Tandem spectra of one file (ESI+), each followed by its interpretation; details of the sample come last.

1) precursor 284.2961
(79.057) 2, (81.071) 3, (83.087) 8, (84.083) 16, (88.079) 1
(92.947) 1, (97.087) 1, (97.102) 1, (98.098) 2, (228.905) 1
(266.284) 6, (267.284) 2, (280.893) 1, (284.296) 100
Likely formula C18H37NO ([M+H]+, ion C18H38NO+). Estimated probability 0.77. Observed at 4.6 min.
Fragment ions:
81.071 C6H9+
83.087 C6H11+
84.083 C5H10N+
97.102 C7H13+
98.098 C6H12N+
266.284 C18H36N+
284.296 precursor

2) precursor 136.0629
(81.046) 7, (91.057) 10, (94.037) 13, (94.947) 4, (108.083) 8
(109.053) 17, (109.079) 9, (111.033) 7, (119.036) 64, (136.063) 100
Ion formula C5H6N5+; adduct and structure open. Estimated probability 1.00. Observed at 5.4 min.
Fragment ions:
81.046 C4H5N2+
109.053 C4H5N4+
119.036 C5H3N4+
136.063 precursor

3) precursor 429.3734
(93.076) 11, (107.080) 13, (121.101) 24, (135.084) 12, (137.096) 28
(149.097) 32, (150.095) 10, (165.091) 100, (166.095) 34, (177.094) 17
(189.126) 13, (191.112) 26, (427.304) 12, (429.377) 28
Ion formula C29H49O2+; adduct and structure open. Estimated probability 0.92. Observed at 5.0 min.
Fragment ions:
121.101 C9H13+
135.084 C9H11O+
137.096 C9H13O+
149.097 C10H13O+
165.091 C10H13O2+
177.094 C11H13O2+
429.377 precursor

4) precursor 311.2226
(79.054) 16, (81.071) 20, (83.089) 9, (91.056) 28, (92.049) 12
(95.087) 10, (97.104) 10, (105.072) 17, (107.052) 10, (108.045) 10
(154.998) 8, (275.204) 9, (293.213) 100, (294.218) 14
Ion formula C18H31O4+; adduct and structure open. Estimated probability 0.95. Observed at 3.4 min.
Fragment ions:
79.054 C6H7+
81.071 C6H9+
91.056 C7H7+
95.087 C7H11+
97.104 C7H13+
105.072 C8H9+
275.204 C18H27O2+
293.213 C18H29O3+

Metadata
Sample origin: Mus musculus
MS platform: maXis
Health: uninfected control
Material: heart tissue
Dataset: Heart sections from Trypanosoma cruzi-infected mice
